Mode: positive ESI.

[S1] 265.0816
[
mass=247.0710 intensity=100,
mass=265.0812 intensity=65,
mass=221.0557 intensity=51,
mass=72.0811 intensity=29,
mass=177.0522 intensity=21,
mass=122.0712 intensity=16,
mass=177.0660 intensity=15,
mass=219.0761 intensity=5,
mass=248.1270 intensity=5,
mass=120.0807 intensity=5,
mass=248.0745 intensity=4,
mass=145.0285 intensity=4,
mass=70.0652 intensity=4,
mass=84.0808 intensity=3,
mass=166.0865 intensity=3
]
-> Best ion formula, uncertain: C12H13N2O5+. RT 2.0 min.
Peak formulas, by exact mass: 265.0812 precursor; 247.0710 C12H11N2O4+ loss of H2O; 221.0557 C10H9N2O4+ loss of C2H4O; 219.0761 C11H11N2O3+ loss of CH2O2; 177.0660 C9H9N2O2+ loss of C3H4O3; 120.0807 C8H10N+

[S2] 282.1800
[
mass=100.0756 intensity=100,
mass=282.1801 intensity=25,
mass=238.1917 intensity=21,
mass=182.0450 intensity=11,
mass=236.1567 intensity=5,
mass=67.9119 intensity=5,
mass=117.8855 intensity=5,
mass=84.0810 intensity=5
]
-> Composition C14H24N3O3+; not identified further. RT 2.0 min.
Peak formulas, by exact mass: 282.1801 precursor; 238.1917 C13H24N3O+ loss of CO2; 100.0756 C5H10NO+; 84.0810 C5H10N+

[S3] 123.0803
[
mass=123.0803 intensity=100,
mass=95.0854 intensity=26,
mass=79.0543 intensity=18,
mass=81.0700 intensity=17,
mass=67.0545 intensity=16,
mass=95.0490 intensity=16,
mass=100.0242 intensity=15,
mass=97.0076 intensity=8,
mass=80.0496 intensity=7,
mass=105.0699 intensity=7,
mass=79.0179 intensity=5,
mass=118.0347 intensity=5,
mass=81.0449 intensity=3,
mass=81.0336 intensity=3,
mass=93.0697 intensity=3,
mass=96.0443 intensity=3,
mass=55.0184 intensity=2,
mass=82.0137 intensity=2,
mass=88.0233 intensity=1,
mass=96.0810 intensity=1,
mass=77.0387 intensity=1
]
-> Composition C8H11O+; not identified further. RT 2.1 min.
Peak formulas, by exact mass: 123.0803 precursor; 105.0699 C8H9+ loss of H2O; 95.0854 C7H11+ loss of CO; 95.0490 C6H7O+ loss of C2H4; 93.0697 C7H9+ loss of CH2O; 81.0700 C6H9+ loss of C2H2O; 81.0336 C5H5O+ loss of C3H6; 79.0543 C6H7+ loss of C2H4O; 79.0179 C5H3O+ loss of C3H8; 77.0387 C6H5+ loss of C2H6O; 67.0545 C5H7+ loss of C3H4O; 55.0184 C3H3O+ loss of C5H8

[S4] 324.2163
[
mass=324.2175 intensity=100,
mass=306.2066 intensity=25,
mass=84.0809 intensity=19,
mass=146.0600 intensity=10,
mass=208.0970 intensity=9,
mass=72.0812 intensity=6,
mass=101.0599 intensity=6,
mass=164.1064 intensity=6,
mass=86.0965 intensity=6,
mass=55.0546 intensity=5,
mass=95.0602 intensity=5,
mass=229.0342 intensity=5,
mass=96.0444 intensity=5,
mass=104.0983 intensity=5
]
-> Composition C18H30NO4+; not identified further. RT 2.1 min.
Ranked candidates for C18H29NO4 [M+H]+: Cicloprolol, CC(C)NCC(O)COc1ccc(OCCOCC2CC2)cc1, p=0.25; CCCCCC(O)C=CCN(C)CC(O)c1ccc(O)c(O)c1, p=0.09; none of these, p=0.66
Peak formulas, by exact mass: 324.2175 precursor; 306.2066 C18H28NO3+ loss of H2O; 208.0970 C11H14NO3+; 164.1064 C10H14NO+; 146.0600 C9H8NO+; 101.0599 C5H9O2+; 96.0444 C5H6NO+; 86.0965 C5H12N+; 84.0809 C5H10N+; 72.0812 C4H10N+; 55.0546 C4H7+

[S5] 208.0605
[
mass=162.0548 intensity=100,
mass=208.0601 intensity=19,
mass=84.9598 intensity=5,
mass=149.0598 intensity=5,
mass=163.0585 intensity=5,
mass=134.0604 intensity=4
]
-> C10H10NO4+; most likely C10H9NO4 as [M+H]+. No structure assigned. RT 2.2 min.
Peak formulas, by exact mass: 208.0601 precursor; 162.0548 C9H8NO2+ loss of CH2O2; 149.0598 C9H9O2+ loss of CHNO2

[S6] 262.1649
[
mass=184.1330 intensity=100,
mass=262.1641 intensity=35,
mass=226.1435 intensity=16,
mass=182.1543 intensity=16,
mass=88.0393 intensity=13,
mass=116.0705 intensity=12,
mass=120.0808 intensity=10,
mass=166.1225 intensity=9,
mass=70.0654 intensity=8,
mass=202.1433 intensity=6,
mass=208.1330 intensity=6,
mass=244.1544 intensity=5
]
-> Composition C12H24NO5+; not identified further. RT 2.2 min.
Peak formulas, by exact mass: 262.1641 precursor; 244.1544 C12H22NO4+ loss of H2O; 226.1435 C12H20NO3+ loss of 2 H2O; 208.1330 C12H18NO2+ loss of 3 H2O; 202.1433 C10H20NO3+ loss of C2H4O2; 184.1330 C10H18NO2+ loss of C2H6O3; 182.1543 C11H20NO+ loss of CH4O4; 166.1225 C10H16NO+ loss of C2H8O4; 120.0808 C8H10N+; 116.0705 C5H10NO2+; 88.0393 C3H6NO2+; 70.0654 C4H8N+

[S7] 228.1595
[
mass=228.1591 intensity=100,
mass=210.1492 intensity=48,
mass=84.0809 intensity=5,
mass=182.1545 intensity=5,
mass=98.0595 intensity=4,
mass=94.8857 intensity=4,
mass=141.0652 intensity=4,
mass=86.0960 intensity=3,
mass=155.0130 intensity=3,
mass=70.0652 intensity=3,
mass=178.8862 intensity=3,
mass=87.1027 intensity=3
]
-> Composition C12H22NO3+; not identified further. RT 2.2 min.
Peak formulas, by exact mass: 228.1591 precursor; 210.1492 C12H20NO2+ loss of H2O; 182.1545 C11H20NO+ loss of CH2O2; 98.0595 C5H8NO+; 86.0960 C5H12N+; 84.0809 C5H10N+; 70.0652 C4H8N+

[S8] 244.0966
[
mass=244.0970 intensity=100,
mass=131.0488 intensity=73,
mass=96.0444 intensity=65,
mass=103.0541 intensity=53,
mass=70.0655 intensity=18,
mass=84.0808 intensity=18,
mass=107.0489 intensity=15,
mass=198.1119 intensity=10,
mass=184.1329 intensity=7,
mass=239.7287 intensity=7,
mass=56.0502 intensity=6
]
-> Composition C14H14NO3+; not identified further. RT 2.2 min.
Ranked candidates for C14H14NO3 [M]+: 2-(3-hydroxypyridin-1-ium-1-yl)-3-phenylpropanoate, O=C(O)C(Cc1ccccc1)[n+]1cccc(O)c1, p=0.30; none of these, p=0.70
Peak formulas, by exact mass: 244.0970 precursor; 131.0488 C9H7O+; 107.0489 C7H7O+; 103.0541 C8H7+; 96.0444 C5H6NO+; 70.0655 C4H8N+; 56.0502 C3H6N+

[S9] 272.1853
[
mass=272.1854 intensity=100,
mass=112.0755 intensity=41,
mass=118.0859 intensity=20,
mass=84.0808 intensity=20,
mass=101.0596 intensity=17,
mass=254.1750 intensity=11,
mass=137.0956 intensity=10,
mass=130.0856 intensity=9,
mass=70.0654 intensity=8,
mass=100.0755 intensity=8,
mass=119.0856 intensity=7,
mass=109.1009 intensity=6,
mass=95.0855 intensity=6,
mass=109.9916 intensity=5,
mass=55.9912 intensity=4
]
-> Composition C14H26NO4+; not identified further. Class: Carboxylic acids and derivatives. RT 2.2 min.
Peak formulas, by exact mass: 272.1854 precursor; 254.1750 C14H24NO3+ loss of H2O; 137.0956 C9H13O+; 130.0856 C6H12NO2+; 119.0856 C9H11+; 118.0859 C5H12NO2+; 112.0755 C6H10NO+; 109.1009 C8H13+; 101.0596 C5H9O2+; 100.0755 C5H10NO+; 95.0855 C7H11+; 84.0808 C5H10N+; 70.0654 C4H8N+

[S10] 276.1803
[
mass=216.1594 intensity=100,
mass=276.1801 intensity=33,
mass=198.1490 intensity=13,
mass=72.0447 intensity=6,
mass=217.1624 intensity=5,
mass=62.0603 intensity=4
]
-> C13H26NO5+; most likely C13H25NO5 as [M+H]+. No structure assigned. RT 2.2 min.
Peak formulas, by exact mass: 276.1801 precursor; 216.1594 C11H22NO3+ loss of C2H4O2; 198.1490 C11H20NO2+ loss of C2H6O3; 72.0447 C3H6NO+

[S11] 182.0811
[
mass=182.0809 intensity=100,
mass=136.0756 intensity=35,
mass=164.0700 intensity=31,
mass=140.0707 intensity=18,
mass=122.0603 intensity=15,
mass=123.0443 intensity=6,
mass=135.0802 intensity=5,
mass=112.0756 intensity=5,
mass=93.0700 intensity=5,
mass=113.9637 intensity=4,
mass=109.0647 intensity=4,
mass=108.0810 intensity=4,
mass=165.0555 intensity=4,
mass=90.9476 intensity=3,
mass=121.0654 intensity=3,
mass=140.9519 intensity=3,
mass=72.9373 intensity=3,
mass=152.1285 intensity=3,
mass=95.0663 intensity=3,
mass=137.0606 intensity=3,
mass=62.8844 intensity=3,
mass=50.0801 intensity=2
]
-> C9H12NO3+; most likely C9H11NO3 as [M+H]+. No structure assigned. RT 2.2 min.
Peak formulas, by exact mass: 182.0809 precursor; 165.0555 C9H9O3+ loss of NH3; 164.0700 C9H10NO2+ loss of H2O; 140.0707 C7H10NO2+ loss of C2H2O; 137.0606 C8H9O2+ loss of CH3NO; 136.0756 C8H10NO+ loss of CH2O2; 123.0443 C7H7O2+ loss of C2H5NO; 122.0603 C7H8NO+ loss of C2H4O2; 121.0654 C8H9O+ loss of CH3NO2; 112.0756 C6H10NO+ loss of C3H2O2; 109.0647 C7H9O+ loss of C2H3NO2; 108.0810 C7H10N+ loss of C2H2O3; 93.0700 C7H9+ loss of C2H3NO3

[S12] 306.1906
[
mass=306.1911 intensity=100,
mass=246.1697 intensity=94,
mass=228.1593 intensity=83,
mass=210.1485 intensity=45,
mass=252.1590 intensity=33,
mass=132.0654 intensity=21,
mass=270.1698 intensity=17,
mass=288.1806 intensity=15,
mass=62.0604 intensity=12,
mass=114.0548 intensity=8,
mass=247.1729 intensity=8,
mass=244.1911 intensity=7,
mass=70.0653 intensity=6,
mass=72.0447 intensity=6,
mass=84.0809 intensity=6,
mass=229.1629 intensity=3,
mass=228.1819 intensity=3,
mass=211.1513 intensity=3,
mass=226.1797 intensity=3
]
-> C14H28NO6+; most likely C14H27NO6 as [M+H]+. No structure assigned. RT 2.3 min.
Peak formulas, by exact mass: 306.1911 precursor; 288.1806 C14H26NO5+ loss of H2O; 270.1698 C14H24NO4+ loss of 2 H2O; 252.1590 C14H22NO3+ loss of 3 H2O; 246.1697 C12H24NO4+ loss of C2H4O2; 244.1911 C13H26NO3+ loss of CH2O3; 228.1593 C12H22NO3+ loss of C2H6O3; 210.1485 C12H20NO2+ loss of C2H8O4; 132.0654 C5H10NO3+; 114.0548 C5H8NO2+; 84.0809 C5H10N+; 72.0447 C3H6NO+; 70.0653 C4H8N+; 62.0604 C2H8NO+

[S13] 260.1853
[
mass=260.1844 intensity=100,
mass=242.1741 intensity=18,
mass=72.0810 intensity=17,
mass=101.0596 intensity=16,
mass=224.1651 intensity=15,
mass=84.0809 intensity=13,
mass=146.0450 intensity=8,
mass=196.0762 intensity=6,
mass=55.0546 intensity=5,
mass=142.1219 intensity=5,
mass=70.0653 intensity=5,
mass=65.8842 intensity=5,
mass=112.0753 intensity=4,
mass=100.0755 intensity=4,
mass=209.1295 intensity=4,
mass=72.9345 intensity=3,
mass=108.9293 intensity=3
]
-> Composition C13H26NO4+; not identified further. RT 2.3 min.
Peak formulas, by exact mass: 260.1844 precursor; 242.1741 C13H24NO3+ loss of H2O; 224.1651 C13H22NO2+ loss of 2 H2O; 146.0450 C5H8NO4+; 142.1219 C8H16NO+; 112.0753 C6H10NO+; 101.0596 C5H9O2+; 100.0755 C5H10NO+; 84.0809 C5H10N+; 72.0810 C4H10N+; 70.0653 C4H8N+; 55.0546 C4H7+

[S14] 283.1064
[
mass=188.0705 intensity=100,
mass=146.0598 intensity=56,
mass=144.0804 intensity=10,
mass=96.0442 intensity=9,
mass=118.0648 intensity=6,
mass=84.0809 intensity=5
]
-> Composition C16H15N2O3+; not identified further. RT 2.3 min.
Ranked candidates for C16H15N2O3 [M]+: O=C(O)C(Cc1c[nH]c2ccccc12)[n+]1cccc(O)c1 (in silico), p=0.23; none of these, p=0.77
Peak formulas, by exact mass: 188.0705 C11H10NO2+ loss of C5H5NO; 146.0598 C9H8NO+; 144.0804 C10H10N+; 118.0648 C8H8N+; 96.0442 C5H6NO+

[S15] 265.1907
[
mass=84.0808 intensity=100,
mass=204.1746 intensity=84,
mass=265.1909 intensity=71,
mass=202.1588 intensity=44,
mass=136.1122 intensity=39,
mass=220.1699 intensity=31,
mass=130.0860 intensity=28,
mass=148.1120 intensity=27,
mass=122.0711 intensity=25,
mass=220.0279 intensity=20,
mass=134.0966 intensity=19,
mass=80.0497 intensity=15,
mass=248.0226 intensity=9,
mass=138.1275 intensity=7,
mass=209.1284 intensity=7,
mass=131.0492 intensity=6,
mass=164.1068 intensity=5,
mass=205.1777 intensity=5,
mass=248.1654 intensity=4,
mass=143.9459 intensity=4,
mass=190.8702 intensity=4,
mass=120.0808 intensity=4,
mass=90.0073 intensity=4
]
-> Best ion formula, uncertain: C15H25N2O2+. Class: Carboxylic acids and derivatives. RT 2.3 min.
Peak formulas, by exact mass: 265.1909 precursor; 248.1654 C15H22NO2+ loss of NH3; 220.1699 C14H22NO+ loss of CH3NO; 209.1284 C11H17N2O2+ loss of C4H8; 204.1746 C14H22N+ loss of CH3NO2; 202.1588 C14H20N+ loss of CH5NO2; 164.1068 C10H14NO+; 148.1120 C10H14N+; 138.1275 C9H16N+; 136.1122 C9H14N+; 134.0966 C9H12N+; 131.0492 C9H7O+; 130.0860 C6H12NO2+; 120.0808 C8H10N+; 84.0808 C5H10N+; 80.0497 C5H6N+

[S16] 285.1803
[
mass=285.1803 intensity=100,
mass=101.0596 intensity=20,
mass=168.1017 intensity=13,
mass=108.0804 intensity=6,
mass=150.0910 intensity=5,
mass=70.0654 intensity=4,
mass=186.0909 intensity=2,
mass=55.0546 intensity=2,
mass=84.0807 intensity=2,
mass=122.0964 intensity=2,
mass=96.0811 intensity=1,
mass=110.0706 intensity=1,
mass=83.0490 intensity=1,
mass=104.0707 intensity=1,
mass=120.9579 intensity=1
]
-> Best ion formula, uncertain: C14H25N2O4+. RT 2.3 min.
Ranked candidates for C14H24N2O4 [M+H]+: O=C(O)CCCCN=CCCC=NCCCCC(=O)O (in silico), p=0.13; none of these, p=0.87
Peak formulas, by exact mass: 285.1803 precursor; 186.0909 C12H12NO+ loss of C2H13NO3; 168.1017 C9H14NO2+; 150.0910 C9H12NO+; 122.0964 C8H12N+; 108.0804 C7H10N+; 104.0707 C4H10NO2+; 101.0596 C5H9O2+; 96.0811 C6H10N+; 84.0807 C5H10N+; 83.0490 C5H7O+; 70.0654 C4H8N+; 55.0546 C4H7+

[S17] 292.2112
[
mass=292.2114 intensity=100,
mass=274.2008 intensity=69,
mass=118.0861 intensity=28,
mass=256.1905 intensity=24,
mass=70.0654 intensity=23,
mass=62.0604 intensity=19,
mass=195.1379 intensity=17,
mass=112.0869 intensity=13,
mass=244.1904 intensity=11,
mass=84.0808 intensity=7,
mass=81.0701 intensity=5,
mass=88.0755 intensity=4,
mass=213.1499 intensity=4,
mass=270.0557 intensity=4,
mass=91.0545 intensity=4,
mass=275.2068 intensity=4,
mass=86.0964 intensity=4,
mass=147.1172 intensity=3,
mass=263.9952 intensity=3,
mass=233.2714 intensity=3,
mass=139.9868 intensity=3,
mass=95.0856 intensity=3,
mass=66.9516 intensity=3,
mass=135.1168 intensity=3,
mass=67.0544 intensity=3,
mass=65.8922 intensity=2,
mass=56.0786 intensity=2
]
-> C14H30NO5+; most likely C14H29NO5 as [M+H]+. No structure assigned. RT 2.3 min.
Peak formulas, by exact mass: 292.2114 precursor; 274.2008 C14H28NO4+ loss of H2O; 256.1905 C14H26NO3+ loss of 2 H2O; 244.1904 C13H26NO3+ loss of CH4O2; 195.1379 C12H19O2+ loss of C2H11NO3; 147.1172 C11H15+; 118.0861 C5H12NO2+; 91.0545 C7H7+; 88.0755 C4H10NO+; 86.0964 C5H12N+; 84.0808 C5H10N+; 81.0701 C6H9+; 70.0654 C4H8N+; 62.0604 C2H8NO+

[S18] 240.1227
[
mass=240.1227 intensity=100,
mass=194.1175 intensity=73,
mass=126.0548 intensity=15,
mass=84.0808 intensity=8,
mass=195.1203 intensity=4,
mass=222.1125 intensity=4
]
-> C12H18NO4+; most likely C12H17NO4 as [M+H]+. No structure assigned. Class: Carboxylic acids and derivatives. RT 2.3 min.
Peak formulas, by exact mass: 240.1227 precursor; 222.1125 C12H16NO3+ loss of H2O; 194.1175 C11H16NO2+ loss of CH2O2; 126.0548 C6H8NO2+; 84.0808 C5H10N+

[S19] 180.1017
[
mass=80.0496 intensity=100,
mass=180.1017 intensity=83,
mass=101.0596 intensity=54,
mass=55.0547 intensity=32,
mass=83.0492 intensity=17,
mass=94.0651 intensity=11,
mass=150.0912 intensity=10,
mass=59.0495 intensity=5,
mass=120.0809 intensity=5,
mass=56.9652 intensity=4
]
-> Composition C10H14NO2+; not identified further. RT 2.4 min.
Ranked candidates for C10H14NO2 [M]+: carboxybutylpyridinium, O=C(O)CCCC[n+]1ccccc1, p=0.29; none of these, p=0.71
Peak formulas, by exact mass: 180.1017 precursor; 150.0912 C9H12NO+ loss of CH2O; 120.0809 C8H10N+ loss of C2H4O2; 101.0596 C5H9O2+ loss of C5H5N; 94.0651 C6H8N+ loss of C4H6O2; 83.0492 C5H7O+ loss of C5H7NO; 80.0496 C5H6N+; 59.0495 C3H7O+; 55.0547 C4H7+

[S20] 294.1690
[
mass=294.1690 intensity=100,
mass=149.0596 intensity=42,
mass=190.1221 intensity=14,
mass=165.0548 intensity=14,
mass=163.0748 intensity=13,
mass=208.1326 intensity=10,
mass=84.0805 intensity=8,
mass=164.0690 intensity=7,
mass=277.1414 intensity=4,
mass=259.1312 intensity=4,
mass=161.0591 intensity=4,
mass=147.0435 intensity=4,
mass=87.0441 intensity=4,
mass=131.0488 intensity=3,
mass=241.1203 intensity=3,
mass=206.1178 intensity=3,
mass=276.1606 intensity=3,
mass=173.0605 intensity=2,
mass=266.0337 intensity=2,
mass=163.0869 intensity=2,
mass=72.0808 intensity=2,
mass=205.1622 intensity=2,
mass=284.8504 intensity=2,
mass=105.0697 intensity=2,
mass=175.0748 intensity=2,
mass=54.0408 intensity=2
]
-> Best ion formula, uncertain: C16H24NO4+. RT 2.4 min.
Peak formulas, by exact mass: 294.1690 precursor; 208.1326 C12H18NO2+ loss of C4H6O2; 206.1178 C12H16NO2+ loss of C4H8O2; 190.1221 C12H16NO+; 175.0748 C11H11O2+; 165.0548 C9H9O3+; 163.0748 C10H11O2+; 161.0591 C10H9O2+; 149.0596 C9H9O2+; 147.0435 C9H7O2+; 131.0488 C9H7O+; 105.0697 C8H9+; 87.0441 C4H7O2+; 84.0805 C5H10N+; 72.0808 C4H10N+

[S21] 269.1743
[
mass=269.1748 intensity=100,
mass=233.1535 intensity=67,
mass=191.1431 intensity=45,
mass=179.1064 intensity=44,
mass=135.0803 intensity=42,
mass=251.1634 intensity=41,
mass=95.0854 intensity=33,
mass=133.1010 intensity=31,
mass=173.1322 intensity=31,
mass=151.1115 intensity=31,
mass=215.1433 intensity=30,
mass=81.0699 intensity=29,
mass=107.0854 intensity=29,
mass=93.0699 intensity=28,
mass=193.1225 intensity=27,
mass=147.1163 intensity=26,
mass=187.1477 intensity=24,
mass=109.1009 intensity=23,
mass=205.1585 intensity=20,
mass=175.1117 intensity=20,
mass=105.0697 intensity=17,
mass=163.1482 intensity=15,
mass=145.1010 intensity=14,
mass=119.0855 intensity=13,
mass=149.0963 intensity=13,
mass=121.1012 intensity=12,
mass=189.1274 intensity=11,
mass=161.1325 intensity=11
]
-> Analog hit: FA 18:2;O3 | [M+H-H2O]+ | delta -42.0470 | -C3H6. That gives C15H25O4+. Treat the relationship as a lead only. RT 2.4 min.
Peak formulas, by exact mass: 269.1748 precursor; 251.1634 C15H23O3+ loss of H2O; 233.1535 C15H21O2+ loss of 2 H2O; 215.1433 C15H19O+ loss of 3 H2O; 193.1225 C12H17O2+ loss of C3H8O2; 187.1477 C14H19+ loss of CH6O4; 173.1322 C13H17+ loss of C2H8O4; 161.1325 C12H17+; 151.1115 C10H15O+; 149.0963 C10H13O+; 147.1163 C11H15+; 145.1010 C11H13+; 135.0803 C9H11O+; 133.1010 C10H13+; 121.1012 C9H13+; 119.0855 C9H11+; 109.1009 C8H13+; 107.0854 C8H11+; 105.0697 C8H9+; 95.0854 C7H11+; 93.0699 C7H9+; 81.0699 C6H9+

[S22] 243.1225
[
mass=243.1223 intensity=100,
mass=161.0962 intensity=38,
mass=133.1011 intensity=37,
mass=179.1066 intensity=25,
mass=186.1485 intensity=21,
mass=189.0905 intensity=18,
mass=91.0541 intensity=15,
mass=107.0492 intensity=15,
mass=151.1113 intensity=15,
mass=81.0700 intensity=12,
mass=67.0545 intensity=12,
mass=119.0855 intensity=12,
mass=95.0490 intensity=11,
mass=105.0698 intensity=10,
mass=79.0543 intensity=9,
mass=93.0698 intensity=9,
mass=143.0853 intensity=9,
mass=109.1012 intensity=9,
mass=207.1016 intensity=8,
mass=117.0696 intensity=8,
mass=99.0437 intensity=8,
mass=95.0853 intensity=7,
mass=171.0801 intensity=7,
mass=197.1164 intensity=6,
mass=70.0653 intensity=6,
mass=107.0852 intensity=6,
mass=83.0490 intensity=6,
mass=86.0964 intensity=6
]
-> Formula only (level 4): C12H18O5, [M+H]+. RT 2.4 min.
Peak formulas, by exact mass: 243.1223 precursor; 207.1016 C12H15O3+ loss of 2 H2O; 197.1164 C11H17O3+ loss of CH2O2; 189.0905 C12H13O2+ loss of 3 H2O; 179.1066 C11H15O2+ loss of CH2O2 + H2O; 171.0801 C12H11O+ loss of H8O4; 161.0962 C11H13O+ loss of CH6O4; 151.1113 C10H15O+ loss of C2H4O4; 143.0853 C11H11+; 133.1011 C10H13+; 119.0855 C9H11+; 117.0696 C9H9+; 109.1012 C8H13+; 107.0852 C8H11+; 107.0492 C7H7O+; 105.0698 C8H9+; 99.0437 C5H7O2+; 95.0853 C7H11+; 95.0490 C6H7O+; 93.0698 C7H9+; 91.0541 C7H7+; 83.0490 C5H7O+; 81.0700 C6H9+; 79.0543 C6H7+; 67.0545 C5H7+

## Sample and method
Sample origin: Mus musculus
MS platform: Q Exactive
This injection: material: stool; time: pre sleep deprivation; strain: C57BL/6N; treatment: BBS (control); method: C18 reverse phase, positive mode, Q Exactive; extract: methanol-water (1:1); sleep: ad libitum; latitude and longitude as deposited: 42.06 N, 87.67 W
Project: ONR Primary - Stool
